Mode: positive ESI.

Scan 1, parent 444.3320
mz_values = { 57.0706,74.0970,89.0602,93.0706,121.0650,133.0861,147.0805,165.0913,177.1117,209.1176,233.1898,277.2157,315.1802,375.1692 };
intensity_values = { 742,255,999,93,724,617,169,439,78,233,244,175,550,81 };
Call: The ion is C24H46NO6+. RT 10.1 min.
Assigned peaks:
- m/z 209.1176 C12H17O3+
- m/z 165.0913 C10H13O2+
- m/z 147.0805 C10H11O+
- m/z 121.0650 C8H9O+
- m/z 93.0706 C7H9+
- m/z 57.0706 C4H9+

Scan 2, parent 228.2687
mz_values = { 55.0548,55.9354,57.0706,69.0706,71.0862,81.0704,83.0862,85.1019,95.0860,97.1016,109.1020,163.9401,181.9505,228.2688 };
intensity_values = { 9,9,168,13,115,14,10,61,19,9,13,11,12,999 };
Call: The ion is C15H34N+. RT 9.1 min.
Assigned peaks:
- m/z 228.2688 C15H34N+ (precursor)
- m/z 97.1016 C7H13+
- m/z 85.1019 C6H13+
- m/z 83.0862 C6H11+
- m/z 71.0862 C5H11+
- m/z 69.0706 C5H9+
- m/z 57.0706 C4H9+
- m/z 55.0548 C4H7+

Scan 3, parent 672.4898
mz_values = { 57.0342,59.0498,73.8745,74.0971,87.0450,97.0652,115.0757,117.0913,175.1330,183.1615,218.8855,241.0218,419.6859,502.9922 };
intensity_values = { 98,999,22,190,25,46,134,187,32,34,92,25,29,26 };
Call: Likely formula C33H66O12 ([M+NH4]+, ion C33H70NO12+). RT 9.2 min.
Assigned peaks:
- m/z 117.0913 C6H13O2+
- m/z 115.0757 C6H11O2+
- m/z 97.0652 C6H9O+
- m/z 59.0498 C3H7O+
- m/z 57.0342 C3H5O+
Chance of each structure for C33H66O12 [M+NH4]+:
- 0.08 CC(O)COC(C)COC(C)COC(C)COC(C)COC(C)COC(C)COC(C)COC(C)COC(C)COCC1CO1 (in silico)
- 0.03 CC(CO)OCC(C)OCC(C)OCC(C)OCC(C)OCC(C)OCC(C)OCC(C)OCC(C)OCC(C)OCC1CO1 (in silico)
- 0.89 something else

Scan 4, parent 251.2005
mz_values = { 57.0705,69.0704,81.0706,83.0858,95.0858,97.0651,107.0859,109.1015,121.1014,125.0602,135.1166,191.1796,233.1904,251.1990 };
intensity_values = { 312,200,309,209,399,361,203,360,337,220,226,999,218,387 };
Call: C16H26O2, [M+H]+: Sclareolide or an isomer (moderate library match). CC1(C)CCCC2(C)C1CCC1(C)OC(=O)CC12. RT 10.2 min.
Assigned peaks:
- m/z 251.1990 C16H27O2+ (precursor)
- m/z 233.1904 C16H25O+ (H2O lost)
- m/z 191.1796 C14H23+ (C2H4O2 lost)
- m/z 135.1166 C10H15+
- m/z 121.1014 C9H13+
- m/z 109.1015 C8H13+
- m/z 107.0859 C8H11+
- m/z 97.0651 C6H9O+
- m/z 95.0858 C7H11+
- m/z 83.0858 C6H11+
- m/z 81.0706 C6H9+
- m/z 69.0704 C5H9+
- m/z 57.0705 C4H9+

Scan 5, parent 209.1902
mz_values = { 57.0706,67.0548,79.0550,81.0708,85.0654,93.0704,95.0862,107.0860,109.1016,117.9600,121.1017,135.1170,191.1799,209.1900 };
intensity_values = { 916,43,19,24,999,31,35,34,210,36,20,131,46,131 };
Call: The ion is C14H25O+. RT 9.2 min.
Assigned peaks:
- m/z 209.1900 C14H25O+ (precursor)
- m/z 191.1799 C14H23+ (H2O lost)
- m/z 135.1170 C10H15+ (C4H10O lost)
- m/z 109.1016 C8H13+
- m/z 85.0654 C5H9O+
- m/z 67.0548 C5H7+
- m/z 57.0706 C4H9+
Chance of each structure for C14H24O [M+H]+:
- 0.21 7,11-dimethyldodeca-6,10-dien-5-one, CCCCC(=O)C=C(C)CCC=C(C)C
- 0.03 2,6,10-trimethylundeca-5,9-dien-4-one, CC(C)=CCCC(C)=CC(=O)CC(C)C
- 0.76 something else

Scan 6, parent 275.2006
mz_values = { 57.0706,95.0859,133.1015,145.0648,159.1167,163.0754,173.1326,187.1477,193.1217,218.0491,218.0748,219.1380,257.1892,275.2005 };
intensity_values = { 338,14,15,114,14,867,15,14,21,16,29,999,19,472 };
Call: The ion is C18H27O2+. RT 10.1 min.
Assigned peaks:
- m/z 275.2005 C18H27O2+ (precursor)
- m/z 219.1380 C14H19O2+ (C4H8 lost)
- m/z 163.0754 C10H11O2+
- m/z 145.0648 C10H9O+
- m/z 57.0706 C4H9+

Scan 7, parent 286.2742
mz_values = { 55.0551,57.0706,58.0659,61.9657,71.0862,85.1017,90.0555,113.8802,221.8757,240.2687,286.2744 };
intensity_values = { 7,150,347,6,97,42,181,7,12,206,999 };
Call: Likely formula C17H35NO2 ([M+H]+, ion C17H36NO2+). RT 9.2 min.
Assigned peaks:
- m/z 286.2744 C17H36NO2+ (precursor)
- m/z 240.2687 C16H34N+ (CH2O2 lost)
- m/z 90.0555 C3H8NO2+
- m/z 85.1017 C6H13+
- m/z 71.0862 C5H11+
- m/z 58.0659 C3H8N+
- m/z 57.0706 C4H9+

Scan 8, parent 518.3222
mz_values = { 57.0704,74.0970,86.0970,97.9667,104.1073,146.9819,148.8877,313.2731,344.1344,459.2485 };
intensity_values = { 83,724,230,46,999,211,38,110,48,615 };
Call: Level 3: C24H50NO7P | [M+Na]+ | LPC 16:0 or isomer. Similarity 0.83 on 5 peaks. RT 9.8 min.
Assigned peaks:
- m/z 459.2485 C21H41NaO7P+ (C3H9N lost)
- m/z 146.9819 C2H5NaO4P+
- m/z 104.1073 C5H14NO+
- m/z 86.0970 C5H12N+

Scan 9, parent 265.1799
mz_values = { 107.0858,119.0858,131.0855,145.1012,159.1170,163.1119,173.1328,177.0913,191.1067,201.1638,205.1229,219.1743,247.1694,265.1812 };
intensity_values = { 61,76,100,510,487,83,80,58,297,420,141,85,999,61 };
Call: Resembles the [M+H]+ spectrum of parthenolide (C=C1C(=O)OC2C1CCC(C)=CCCC1(C)OC21, m/z 249.1485); the precursor differs by +CH4. That gives C16H24O3 ([M+H]+). The scaffold is a hypothesis. RT 8.9 min.
Assigned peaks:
- m/z 265.1812 C16H25O3+ (precursor)
- m/z 247.1694 C16H23O2+ (H2O lost)
- m/z 219.1743 C15H23O+ (CH2O2 lost)
- m/z 205.1229 C13H17O2+ (C3H8O lost)
- m/z 201.1638 C15H21+ (CH2O2 + H2O lost)
- m/z 191.1067 C12H15O2+ (C4H10O lost)
- m/z 173.1328 C13H17+ (C3H8O3 lost)
- m/z 163.1119 C11H15O+
- m/z 159.1170 C12H15+
- m/z 145.1012 C11H13+
- m/z 131.0855 C10H11+
- m/z 119.0858 C9H11+
- m/z 107.0858 C8H11+

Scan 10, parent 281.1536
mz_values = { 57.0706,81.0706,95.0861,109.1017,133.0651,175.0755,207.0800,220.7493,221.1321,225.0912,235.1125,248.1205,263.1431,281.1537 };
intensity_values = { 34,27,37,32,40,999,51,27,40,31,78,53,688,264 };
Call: Likely formula C19H20O2 ([M+H]+, ion C19H21O2+). RT 10.0 min.
Assigned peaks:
- m/z 281.1537 C19H21O2+ (precursor)
- m/z 263.1431 C19H19O+ (H2O lost)
- m/z 235.1125 C17H15O+ (C2H6O lost)
- m/z 175.0755 C11H11O2+
- m/z 133.0651 C9H9O+

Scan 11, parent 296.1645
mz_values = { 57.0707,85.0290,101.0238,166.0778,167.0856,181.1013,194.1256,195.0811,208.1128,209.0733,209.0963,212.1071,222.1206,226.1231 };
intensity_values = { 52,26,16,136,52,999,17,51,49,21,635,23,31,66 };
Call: The ion is C19H22NO2+. RT 9.1 min.
Assigned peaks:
- m/z 226.1231 C15H16NO+ (C4H6O lost)
- m/z 209.0963 C15H13O+ (C4H9NO lost)
- m/z 208.1128 C15H14N+ (C4H8O2 lost)
- m/z 195.0811 C14H11O+
- m/z 181.1013 C14H13+
- m/z 167.0856 C13H11+
- m/z 166.0778 C13H10+•
- m/z 57.0707 C4H9+

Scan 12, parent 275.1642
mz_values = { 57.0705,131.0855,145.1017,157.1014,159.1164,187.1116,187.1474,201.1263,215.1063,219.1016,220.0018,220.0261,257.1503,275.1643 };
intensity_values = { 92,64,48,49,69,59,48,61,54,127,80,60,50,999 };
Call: The ion is C17H23O3+. RT 9.1 min.
Assigned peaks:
- m/z 275.1643 C17H23O3+ (precursor)
- m/z 219.1016 C13H15O3+ (C4H8 lost)
- m/z 187.1116 C13H15O+ (C4H8O2 lost)
- m/z 159.1164 C12H15+
- m/z 157.1014 C12H13+
- m/z 145.1017 C11H13+
- m/z 131.0855 C10H11+
- m/z 57.0705 C4H9+
Chance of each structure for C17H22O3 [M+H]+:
- 0.09 CC12CCC(=O)C=C1CCC1C2=CCCC1(C)C(=O)O
- 0.04 CC1=C2C3CCC(=O)C(C)=C3CCC2(C(=O)O)CCC1
- 0.87 something else

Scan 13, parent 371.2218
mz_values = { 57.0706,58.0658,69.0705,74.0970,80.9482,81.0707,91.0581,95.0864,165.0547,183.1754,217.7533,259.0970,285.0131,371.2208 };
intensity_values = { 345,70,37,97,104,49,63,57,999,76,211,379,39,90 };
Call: Likely formula C23H30O4 ([M+H]+, ion C23H31O4+). RT 10.2 min.
Assigned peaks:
- m/z 371.2208 C23H31O4+ (precursor)
- m/z 259.0970 C15H15O4+
- m/z 183.1754 C12H23O+
- m/z 165.0547 C9H9O3+
- m/z 95.0864 C7H11+
- m/z 81.0707 C6H9+
- m/z 57.0706 C4H9+
Chance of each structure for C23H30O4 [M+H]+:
- 0.05 COc1ccc(C(=O)c2cc(C(C)(C)C)c(O)c(C(C)(C)C)c2)cc1OC
- 0.04 COc1ccc(C(=O)Oc2ccc(C(C)(C)C)cc2C(C)(C)C)cc1OC (in silico)
- 0.04 COc1ccc(OC)c(C(=O)c2cc(C(C)(C)C)c(O)c(C(C)(C)C)c2)c1 (in silico)
- 0.03 COc1ccc(C(=O)Oc2ccc(C(C)(C)CC(C)(C)C)cc2)cc1OC (in silico)
- 0.84 something else

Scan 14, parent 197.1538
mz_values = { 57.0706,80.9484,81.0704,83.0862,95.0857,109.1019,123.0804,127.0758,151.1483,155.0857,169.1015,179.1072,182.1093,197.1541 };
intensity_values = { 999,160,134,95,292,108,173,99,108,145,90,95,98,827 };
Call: Likely formula C12H20O2 ([M+H]+, ion C12H21O2+). RT 9.1 min.
Assigned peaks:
- m/z 197.1541 C12H21O2+ (precursor)
- m/z 151.1483 C11H19+ (CH2O2 lost)
- m/z 127.0758 C7H11O2+ (C5H10 lost)
- m/z 123.0804 C8H11O+ (C4H10O lost)
- m/z 109.1019 C8H13+ (C4H8O2 lost)
- m/z 95.0857 C7H11+
- m/z 83.0862 C6H11+
- m/z 81.0704 C6H9+
- m/z 57.0706 C4H9+

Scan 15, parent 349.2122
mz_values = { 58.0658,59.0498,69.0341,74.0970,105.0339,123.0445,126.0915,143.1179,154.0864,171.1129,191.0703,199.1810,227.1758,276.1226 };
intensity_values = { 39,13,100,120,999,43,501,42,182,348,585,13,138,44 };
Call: Likely formula C19H28N2O4 ([M+H]+, ion C19H29N2O4+). RT 8.9 min.
Assigned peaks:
- m/z 227.1758 C12H23N2O2+
- m/z 191.0703 C11H11O3+
- m/z 171.1129 C8H15N2O2+
- m/z 154.0864 C8H12NO2+
- m/z 143.1179 C7H15N2O+
- m/z 126.0915 C7H12NO+
- m/z 123.0445 C7H7O2+
- m/z 105.0339 C7H5O+
- m/z 74.0970 C4H12N+
- m/z 69.0341 C4H5O+

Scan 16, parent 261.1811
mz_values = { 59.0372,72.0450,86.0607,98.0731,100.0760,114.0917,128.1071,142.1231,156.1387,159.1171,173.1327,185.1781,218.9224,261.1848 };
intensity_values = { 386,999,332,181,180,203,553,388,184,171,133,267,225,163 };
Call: Likely formula C12H24N2O4 ([M+H]+, ion C12H25N2O4+). RT 9.2 min.
Assigned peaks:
- m/z 261.1848 C12H25N2O4+ (precursor)
- m/z 156.1387 C9H18NO+
- m/z 142.1231 C8H16NO+
- m/z 128.1071 C7H14NO+
- m/z 114.0917 C6H12NO+
- m/z 100.0760 C5H10NO+
- m/z 86.0607 C4H8NO+
- m/z 72.0450 C3H6NO+

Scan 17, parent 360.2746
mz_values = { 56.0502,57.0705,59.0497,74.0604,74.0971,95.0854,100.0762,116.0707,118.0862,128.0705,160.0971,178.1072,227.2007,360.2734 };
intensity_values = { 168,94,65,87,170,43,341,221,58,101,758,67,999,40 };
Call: Likely formula C19H37NO5 ([M+H]+, ion C19H38NO5+). RT 8.9 min.
Assigned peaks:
- m/z 360.2734 C19H38NO5+ (precursor)
- m/z 227.2007 C14H27O2+
- m/z 178.1072 C7H16NO4+
- m/z 160.0971 C7H14NO3+
- m/z 128.0705 C6H10NO2+
- m/z 118.0862 C5H12NO2+
- m/z 116.0707 C5H10NO2+
- m/z 100.0762 C5H10NO+
- m/z 95.0854 C7H11+
- m/z 74.0971 C4H12N+
- m/z 74.0604 C3H8NO+
- m/z 59.0497 C3H7O+
- m/z 57.0705 C4H9+
- m/z 56.0502 C3H6N+

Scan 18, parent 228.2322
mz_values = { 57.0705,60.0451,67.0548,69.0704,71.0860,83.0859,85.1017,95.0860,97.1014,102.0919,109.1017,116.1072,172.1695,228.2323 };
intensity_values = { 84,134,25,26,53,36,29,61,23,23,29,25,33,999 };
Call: The ion is C14H30NO+. RT 10.2 min.
Assigned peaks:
- m/z 228.2323 C14H30NO+ (precursor)
- m/z 172.1695 C10H22NO+ (C4H8 lost)
- m/z 116.1072 C6H14NO+
- m/z 109.1017 C8H13+
- m/z 102.0919 C5H12NO+
- m/z 97.1014 C7H13+
- m/z 95.0860 C7H11+
- m/z 85.1017 C6H13+
- m/z 83.0859 C6H11+
- m/z 71.0860 C5H11+
- m/z 69.0704 C5H9+
- m/z 67.0548 C5H7+
- m/z 60.0451 C2H6NO+
- m/z 57.0705 C4H9+
Chance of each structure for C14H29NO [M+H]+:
- 0.12 N-dodecylacetamide, CCCCCCCCCCCCNC(C)=O
- 0.88 something else

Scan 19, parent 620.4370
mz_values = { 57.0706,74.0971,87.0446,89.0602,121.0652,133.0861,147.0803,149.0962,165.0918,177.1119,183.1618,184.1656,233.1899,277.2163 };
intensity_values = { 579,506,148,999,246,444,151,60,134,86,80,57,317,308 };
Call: The ion is C32H62NO10+. RT 10.0 min.
Assigned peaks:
- m/z 277.2163 C18H29O2+
- m/z 233.1899 C16H25O+
- m/z 177.1119 C8H17O4+
- m/z 165.0918 C10H13O2+
- m/z 149.0962 C10H13O+
- m/z 147.0803 C10H11O+
- m/z 133.0861 C6H13O3+
- m/z 121.0652 C8H9O+
- m/z 89.0602 C4H9O2+
- m/z 87.0446 C4H7O2+
- m/z 57.0706 C4H9+

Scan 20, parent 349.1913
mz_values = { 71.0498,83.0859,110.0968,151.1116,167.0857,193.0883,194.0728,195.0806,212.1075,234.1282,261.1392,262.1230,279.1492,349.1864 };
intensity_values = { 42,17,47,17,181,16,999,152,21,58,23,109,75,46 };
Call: The ion is C22H25N2O2+. RT 9.1 min.
Assigned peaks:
- m/z 279.1492 C18H19N2O+ (C4H6O lost)
- m/z 262.1230 C18H16NO+ (C4H9NO lost)
- m/z 234.1282 C17H16N+
- m/z 195.0806 C14H11O+
- m/z 194.0728 C14H10O+•
- m/z 167.0857 C13H11+
- m/z 110.0968 C7H12N+
- m/z 71.0498 C4H7O+

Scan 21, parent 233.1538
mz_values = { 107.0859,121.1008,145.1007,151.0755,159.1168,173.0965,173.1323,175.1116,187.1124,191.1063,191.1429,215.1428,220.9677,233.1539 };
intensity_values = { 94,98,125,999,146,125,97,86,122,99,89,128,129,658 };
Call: The ion is C15H21O2+. RT 9.2 min.
Assigned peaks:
- m/z 233.1539 C15H21O2+ (precursor)
- m/z 215.1428 C15H19O+ (H2O lost)
- m/z 191.1429 C13H19O+ (C2H2O lost)
- m/z 191.1063 C12H15O2+ (C3H6 lost)
- m/z 187.1124 C13H15O+ (C2H6O lost)
- m/z 175.1116 C12H15O+ (C3H6O lost)
- m/z 173.1323 C13H17+ (C2H4O2 lost)
- m/z 173.0965 C12H13O+ (C3H8O lost)
- m/z 159.1168 C12H15+ (C3H6O2 lost)
- m/z 151.0755 C9H11O2+ (C6H10 lost)
- m/z 145.1007 C11H13+ (C4H8O2 lost)
- m/z 121.1008 C9H13+
- m/z 107.0859 C8H11+
Chance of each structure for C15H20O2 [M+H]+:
- 0.28 Helenine, C=C1C(=O)OC2CC3(C)CCCC(C)C3=CC12
- 0.72 something else

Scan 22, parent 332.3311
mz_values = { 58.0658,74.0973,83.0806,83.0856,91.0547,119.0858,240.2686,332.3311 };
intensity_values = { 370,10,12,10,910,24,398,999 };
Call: The ion is C23H42N+. RT 9.4 min.
Assigned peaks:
- m/z 332.3311 C23H42N+ (precursor)
- m/z 240.2686 C16H34N+ (C7H8 lost)
- m/z 91.0547 C7H7+
- m/z 58.0658 C3H8N+

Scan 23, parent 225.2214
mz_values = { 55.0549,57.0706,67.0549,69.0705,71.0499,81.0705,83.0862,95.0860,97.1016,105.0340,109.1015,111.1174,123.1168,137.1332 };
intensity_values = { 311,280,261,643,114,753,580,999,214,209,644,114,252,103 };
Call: The ion is C15H29O+. RT 10.3 min.
Assigned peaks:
- m/z 137.1332 C10H17+ (C5H12O lost)
- m/z 123.1168 C9H15+
- m/z 111.1174 C8H15+
- m/z 109.1015 C8H13+
- m/z 97.1016 C7H13+
- m/z 95.0860 C7H11+
- m/z 83.0862 C6H11+
- m/z 81.0705 C6H9+
- m/z 71.0499 C4H7O+
- m/z 69.0705 C5H9+
- m/z 67.0549 C5H7+
- m/z 57.0706 C4H9+
- m/z 55.0549 C4H7+

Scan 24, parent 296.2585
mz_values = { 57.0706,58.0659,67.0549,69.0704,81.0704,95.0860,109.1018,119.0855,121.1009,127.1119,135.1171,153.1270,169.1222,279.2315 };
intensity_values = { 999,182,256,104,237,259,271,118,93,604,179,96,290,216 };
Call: The ion is C18H34NO2+. RT 9.9 min.
Assigned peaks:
- m/z 169.1222 C10H17O2+
- m/z 153.1270 C10H17O+
- m/z 135.1171 C10H15+
- m/z 127.1119 C8H15O+
- m/z 121.1009 C9H13+
- m/z 119.0855 C9H11+
- m/z 109.1018 C8H13+
- m/z 95.0860 C7H11+
- m/z 81.0704 C6H9+
- m/z 69.0704 C5H9+
- m/z 67.0549 C5H7+
- m/z 58.0659 C3H8N+
- m/z 57.0706 C4H9+

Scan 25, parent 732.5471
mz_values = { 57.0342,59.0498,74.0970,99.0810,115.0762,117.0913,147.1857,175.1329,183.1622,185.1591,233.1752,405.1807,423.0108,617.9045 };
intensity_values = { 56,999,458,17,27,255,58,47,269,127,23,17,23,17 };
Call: The ion is C36H78NO13+. RT 9.4 min.
Assigned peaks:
- m/z 175.1329 C9H19O3+
- m/z 117.0913 C6H13O2+
- m/z 59.0498 C3H7O+
- m/z 57.0342 C3H5O+

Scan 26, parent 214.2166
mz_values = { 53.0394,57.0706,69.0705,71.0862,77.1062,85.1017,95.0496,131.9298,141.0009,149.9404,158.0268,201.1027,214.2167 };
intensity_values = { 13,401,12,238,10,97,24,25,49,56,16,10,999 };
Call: The ion is C13H28NO+. RT 10.2 min.
Assigned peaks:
- m/z 214.2167 C13H28NO+ (precursor)
- m/z 85.1017 C6H13+
- m/z 71.0862 C5H11+
- m/z 57.0706 C4H9+

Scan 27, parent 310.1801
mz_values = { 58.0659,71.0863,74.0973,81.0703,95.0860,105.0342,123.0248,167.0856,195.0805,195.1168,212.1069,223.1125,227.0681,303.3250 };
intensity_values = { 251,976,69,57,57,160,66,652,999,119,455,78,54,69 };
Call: Tentative composition C20H24NO2+. RT 9.5 min.
Assigned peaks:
- m/z 223.1125 C16H15O+ (C4H9NO lost)
- m/z 212.1069 C14H14NO+ (C6H10O lost)
- m/z 195.1168 C15H15+
- m/z 195.0805 C14H11O+
- m/z 167.0856 C13H11+
- m/z 105.0342 C7H5O+
- m/z 95.0860 C7H11+
- m/z 81.0703 C6H9+
- m/z 74.0973 C4H12N+
- m/z 71.0863 C5H11+
- m/z 58.0659 C3H8N+

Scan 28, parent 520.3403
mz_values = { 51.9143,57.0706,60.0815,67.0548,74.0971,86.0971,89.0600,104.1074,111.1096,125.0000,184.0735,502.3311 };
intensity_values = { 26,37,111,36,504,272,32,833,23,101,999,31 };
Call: LPC 18:2, C26H50NO7P, [M+H]+; lysophosphatidylcholine by its class-specific fragments. RT 9.6 min.
Assigned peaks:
- m/z 184.0735 C5H15NO4P+
- m/z 125.0000 C2H6O4P+
- m/z 104.1074 C5H14NO+
- m/z 86.0971 C5H12N+
- m/z 74.0971 C4H12N+
- m/z 60.0815 C3H10N+

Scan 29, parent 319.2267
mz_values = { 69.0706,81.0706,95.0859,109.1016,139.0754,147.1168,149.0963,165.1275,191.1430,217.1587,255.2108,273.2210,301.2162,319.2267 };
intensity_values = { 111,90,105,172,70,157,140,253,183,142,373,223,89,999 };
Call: Likely formula C20H30O3 ([M+H]+, ion C20H31O3+). RT 10.0 min.
Assigned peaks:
- m/z 319.2267 C20H31O3+ (precursor)
- m/z 255.2108 C19H27+ (CH2O2 + H2O lost)
- m/z 217.1587 C15H21O+
- m/z 191.1430 C13H19O+
- m/z 165.1275 C11H17O+
- m/z 149.0963 C10H13O+
- m/z 147.1168 C11H15+
- m/z 139.0754 C8H11O2+
- m/z 109.1016 C8H13+
- m/z 95.0859 C7H11+
- m/z 81.0706 C6H9+
- m/z 69.0706 C5H9+

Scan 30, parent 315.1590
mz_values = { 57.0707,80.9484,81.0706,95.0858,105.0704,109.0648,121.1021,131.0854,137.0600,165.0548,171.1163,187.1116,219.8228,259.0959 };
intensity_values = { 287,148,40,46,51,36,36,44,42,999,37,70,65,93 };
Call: Likely formula C19H22O4 ([M+H]+, ion C19H23O4+). RT 10.2 min.
Assigned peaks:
- m/z 187.1116 C13H15O+
- m/z 165.0548 C9H9O3+
- m/z 137.0600 C8H9O2+
- m/z 131.0854 C10H11+
- m/z 105.0704 C8H9+
- m/z 95.0858 C7H11+
- m/z 57.0707 C4H9+

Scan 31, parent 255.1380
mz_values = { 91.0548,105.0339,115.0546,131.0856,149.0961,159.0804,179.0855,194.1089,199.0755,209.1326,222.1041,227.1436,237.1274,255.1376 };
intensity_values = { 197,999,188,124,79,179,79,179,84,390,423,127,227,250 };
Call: The ion is C17H19O2+. RT 9.5 min.
Assigned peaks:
- m/z 255.1376 C17H19O2+ (precursor)
- m/z 237.1274 C17H17O+ (H2O lost)
- m/z 227.1436 C16H19O+ (CO lost)
- m/z 222.1041 C16H14O+•
- m/z 209.1326 C16H17+ (CH2O2 lost)
- m/z 199.0755 C13H11O2+ (C4H8 lost)
- m/z 194.1089 C15H14+•
- m/z 179.0855 C14H11+ (C3H8O2 lost)
- m/z 159.0804 C11H11O+ (C6H8O lost)
- m/z 149.0961 C10H13O+
- m/z 131.0856 C10H11+
- m/z 115.0546 C9H7+
- m/z 105.0339 C7H5O+
- m/z 91.0548 C7H7+

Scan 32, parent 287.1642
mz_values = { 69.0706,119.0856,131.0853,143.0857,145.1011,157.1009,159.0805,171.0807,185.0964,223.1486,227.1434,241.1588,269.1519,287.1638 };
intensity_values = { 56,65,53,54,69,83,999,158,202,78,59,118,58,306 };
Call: Likely formula C18H22O3 ([M+H]+, ion C18H23O3+). RT 9.1 min.
Assigned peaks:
- m/z 287.1638 C18H23O3+ (precursor)
- m/z 241.1588 C17H21O+ (CH2O2 lost)
- m/z 227.1434 C16H19O+ (C2H4O2 lost)
- m/z 223.1486 C17H19+ (CH2O2 + H2O lost)
- m/z 185.0964 C13H13O+
- m/z 171.0807 C12H11O+
- m/z 159.0805 C11H11O+
- m/z 157.1009 C12H13+
- m/z 145.1011 C11H13+
- m/z 143.0857 C11H11+
- m/z 131.0853 C10H11+
- m/z 119.0856 C9H11+
- m/z 69.0706 C5H9+
Chance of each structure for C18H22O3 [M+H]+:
- 0.10 Cc1ccc2c(c1)C(=O)CC1C(C)(C(=O)O)CCCC21C
- 0.05 CC(=O)c1ccc2c(c1)C1(C)CCCC2(C)C1CC(=O)O
- 0.85 something else

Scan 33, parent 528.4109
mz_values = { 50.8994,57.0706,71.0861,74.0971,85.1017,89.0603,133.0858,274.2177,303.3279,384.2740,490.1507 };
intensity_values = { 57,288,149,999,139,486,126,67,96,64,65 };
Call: The ion is C26H58NO9+. Class: Organooxygen compounds. RT 9.9 min.
Assigned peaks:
- m/z 274.2177 C18H28NO+
- m/z 133.0858 C6H13O3+
- m/z 89.0603 C4H9O2+
- m/z 85.1017 C6H13+
- m/z 71.0861 C5H11+
- m/z 57.0706 C4H9+

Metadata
Source given for the study: environmental samples
MS platform: Q Exactive HF
Preparation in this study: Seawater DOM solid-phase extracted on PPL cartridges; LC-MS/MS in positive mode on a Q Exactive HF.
Setting: ocean cast 12
Extract: PPL solid-phase extraction
Material: seawater dissolved organic matter
Method: LC-MS/MS positive mode, Q Exactive HF
Study: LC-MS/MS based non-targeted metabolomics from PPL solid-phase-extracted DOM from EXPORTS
Tags: DOM, LC-MS/MS
